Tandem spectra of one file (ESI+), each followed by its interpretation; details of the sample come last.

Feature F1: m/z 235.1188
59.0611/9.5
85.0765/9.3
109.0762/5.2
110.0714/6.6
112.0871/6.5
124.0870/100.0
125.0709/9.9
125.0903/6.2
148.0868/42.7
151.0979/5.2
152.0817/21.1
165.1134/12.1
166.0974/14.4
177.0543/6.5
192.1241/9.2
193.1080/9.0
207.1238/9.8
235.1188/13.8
Tentative composition C11H15N4O2+. RT 8.3 min.
Peaks:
59.0611 = C2H7N2+
85.0765 = C4H9N2+
109.0762 = C6H9N2+
110.0714 = C5H8N3+
112.0871 = C5H10N3+
124.0870 = C6H10N3+
125.0709 = C6H9N2O+
148.0868 = C8H10N3+ (loss of C3H5NO2)
151.0979 = C7H11N4+ (loss of C4H4O2)
152.0817 = C7H10N3O+ (loss of C4H5NO)
165.1134 = C8H13N4+ (loss of C3H2O2)
166.0974 = C8H12N3O+ (loss of C3H3NO)
193.1080 = C9H13N4O+ (loss of C2H2O)
207.1238 = C10H15N4O+ (loss of CO)
235.1188 = C11H15N4O2+ precursor

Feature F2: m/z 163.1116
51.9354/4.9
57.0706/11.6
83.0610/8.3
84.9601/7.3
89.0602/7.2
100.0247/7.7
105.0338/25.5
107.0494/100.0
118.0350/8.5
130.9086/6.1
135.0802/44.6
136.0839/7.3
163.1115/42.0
The ion is C11H15O+. RT 3.9 min.
Chance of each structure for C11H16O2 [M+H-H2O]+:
1-(4-ethoxyphenyl)propan-1-ol, CCOc1ccc(C(O)CC)cc1: 18%
other: 82%
Peaks:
57.0706 = C4H9+
105.0338 = C7H5O+ (loss of C4H10)
107.0494 = C7H7O+ (loss of C4H8)
135.0802 = C9H11O+ (loss of C2H4)
163.1115 = C11H15O+ precursor

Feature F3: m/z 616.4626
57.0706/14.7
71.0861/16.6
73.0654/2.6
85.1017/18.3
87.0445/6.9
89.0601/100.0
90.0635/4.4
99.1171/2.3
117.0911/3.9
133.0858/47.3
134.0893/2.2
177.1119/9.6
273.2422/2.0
Likely formula C30H62O11 ([M+NH4]+, ion C30H66NO11+). Likely class: Organooxygen compounds. RT 5.3 min.
Chance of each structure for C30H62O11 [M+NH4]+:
CCCCCCCCCCOCCOCCOCCOCCOCCOCCOCCOCCOCCOCCO: 46%
other: 54%
Peaks:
57.0706 = C4H9+
71.0861 = C5H11+
85.1017 = C6H13+
87.0445 = C4H7O2+
89.0601 = C4H9O2+
133.0858 = C6H13O3+
177.1119 = C8H17O4+

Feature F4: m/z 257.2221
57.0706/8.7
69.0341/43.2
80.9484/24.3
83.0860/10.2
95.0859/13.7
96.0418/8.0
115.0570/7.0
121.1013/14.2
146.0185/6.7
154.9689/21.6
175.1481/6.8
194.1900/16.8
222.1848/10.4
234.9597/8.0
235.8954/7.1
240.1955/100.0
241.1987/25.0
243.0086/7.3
The ion is C14H29N2O2+. RT 3.6 min.
Peaks:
57.0706 = C4H9+
69.0341 = C4H5O+
83.0860 = C6H11+
95.0859 = C7H11+
121.1013 = C9H13+
175.1481 = C13H19+ (loss of CH10N2O2)
194.1900 = C13H24N+ (loss of CH5NO2)
222.1848 = C14H24NO+ (loss of H2O + NH3)
240.1955 = C14H26NO2+ (loss of NH3)

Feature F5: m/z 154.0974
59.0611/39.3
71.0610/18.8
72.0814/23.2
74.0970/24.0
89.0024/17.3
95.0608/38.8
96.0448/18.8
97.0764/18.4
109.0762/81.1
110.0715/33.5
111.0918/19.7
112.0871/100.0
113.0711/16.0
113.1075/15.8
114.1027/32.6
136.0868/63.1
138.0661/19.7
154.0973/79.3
Likely formula C7H11N3O ([M+H]+, ion C7H12N3O+). RT 8.3 min.
Chance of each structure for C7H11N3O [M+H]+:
N-Acetylhistamine, CC(=O)NCCc1c[nH]cn1: 21%
other: 79%
Peaks:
59.0611 = C2H7N2+ (loss of C5H5NO)
71.0610 = C3H7N2+ (loss of C4H5NO)
72.0814 = C4H10N+ (loss of C3H2N2O)
95.0608 = C5H7N2+ (loss of C2H5NO)
96.0448 = C5H6NO+ (loss of C2H6N2)
97.0764 = C5H9N2+ (loss of C2H3NO)
109.0762 = C6H9N2+ (loss of CH3NO)
110.0715 = C5H8N3+ (loss of C2H4O)
111.0918 = C6H11N2+ (loss of HNCO)
112.0871 = C5H10N3+ (loss of C2H2O)
113.0711 = C5H9N2O+ (loss of C2H3N)
136.0868 = C7H10N3+ (loss of H2O)
138.0661 = C6H8N3O+ (loss of CH4)
154.0973 = C7H12N3O+ precursor

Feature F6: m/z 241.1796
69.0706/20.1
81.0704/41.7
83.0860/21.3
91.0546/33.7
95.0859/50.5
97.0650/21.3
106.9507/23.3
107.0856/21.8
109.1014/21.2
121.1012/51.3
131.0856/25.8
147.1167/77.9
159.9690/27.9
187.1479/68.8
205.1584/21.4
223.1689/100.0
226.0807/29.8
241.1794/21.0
The ion is C14H25O3+. RT 4.4 min.
Peaks:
69.0706 = C5H9+
81.0704 = C6H9+
83.0860 = C6H11+
91.0546 = C7H7+
95.0859 = C7H11+
97.0650 = C6H9O+
107.0856 = C8H11+
109.1014 = C8H13+
121.1012 = C9H13+
131.0856 = C10H11+
147.1167 = C11H15+ (loss of C3H10O3)
187.1479 = C14H19+ (loss of 3 H2O)
205.1584 = C14H21O+ (loss of 2 H2O)
223.1689 = C14H23O2+ (loss of H2O)
241.1794 = C14H25O3+ precursor

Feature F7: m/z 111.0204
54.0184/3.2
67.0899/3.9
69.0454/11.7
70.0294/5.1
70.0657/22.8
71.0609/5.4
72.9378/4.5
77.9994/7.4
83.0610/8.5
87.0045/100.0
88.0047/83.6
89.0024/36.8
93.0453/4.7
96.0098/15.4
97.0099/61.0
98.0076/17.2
No confident match or formula. RT 6.7 min.

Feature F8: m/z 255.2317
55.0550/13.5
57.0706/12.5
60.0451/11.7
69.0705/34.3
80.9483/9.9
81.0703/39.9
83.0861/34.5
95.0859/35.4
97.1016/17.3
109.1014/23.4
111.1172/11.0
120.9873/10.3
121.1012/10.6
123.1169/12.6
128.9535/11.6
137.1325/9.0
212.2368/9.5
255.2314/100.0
The ion is C16H31O2+. RT 5.6 min.
Peaks:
55.0550 = C4H7+
57.0706 = C4H9+
69.0705 = C5H9+
81.0703 = C6H9+
83.0861 = C6H11+
95.0859 = C7H11+
97.1016 = C7H13+
109.1014 = C8H13+
111.1172 = C8H15+
121.1012 = C9H13+
123.1169 = C9H15+
137.1325 = C10H17+
255.2314 = C16H31O2+ precursor

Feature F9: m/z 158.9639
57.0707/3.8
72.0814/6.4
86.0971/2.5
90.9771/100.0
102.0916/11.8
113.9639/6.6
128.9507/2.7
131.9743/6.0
No annotation. RT 6.6 min.

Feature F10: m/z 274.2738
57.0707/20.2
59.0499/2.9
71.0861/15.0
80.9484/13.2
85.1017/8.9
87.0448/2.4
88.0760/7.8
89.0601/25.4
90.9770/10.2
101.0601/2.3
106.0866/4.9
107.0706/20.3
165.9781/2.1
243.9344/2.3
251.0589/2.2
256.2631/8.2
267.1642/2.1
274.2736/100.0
The ion is C16H36NO2+. Likely class: Fatty Acyls. RT 6.0 min.
Peaks:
57.0707 = C4H9+
59.0499 = C3H7O+
71.0861 = C5H11+
85.1017 = C6H13+
87.0448 = C4H7O2+
101.0601 = C5H9O2+
256.2631 = C16H34NO+ (loss of H2O)
274.2736 = C16H36NO2+ precursor

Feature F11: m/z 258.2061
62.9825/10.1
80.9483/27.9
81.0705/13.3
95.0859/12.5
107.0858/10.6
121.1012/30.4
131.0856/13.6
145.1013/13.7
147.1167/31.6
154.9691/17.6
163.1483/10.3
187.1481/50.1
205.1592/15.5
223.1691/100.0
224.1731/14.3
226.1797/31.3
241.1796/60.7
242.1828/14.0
The ion is C14H28NO3+. RT 4.5 min.
Peaks:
81.0705 = C6H9+
95.0859 = C7H11+
107.0858 = C8H11+
121.1012 = C9H13+
131.0856 = C10H11+
145.1013 = C11H13+
147.1167 = C11H15+
163.1483 = C12H19+ (loss of C2H9NO3)
187.1481 = C14H19+ (loss of H9NO3)
205.1592 = C14H21O+ (loss of 2 H2O + NH3)
223.1691 = C14H23O2+ (loss of H2O + NH3)
226.1797 = C13H24NO2+ (loss of CH4O)
241.1796 = C14H25O3+ (loss of NH3)

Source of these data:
Species: Homo sapiens
Mass spectrometer: Q Exactive
Material: blood plasma
Title: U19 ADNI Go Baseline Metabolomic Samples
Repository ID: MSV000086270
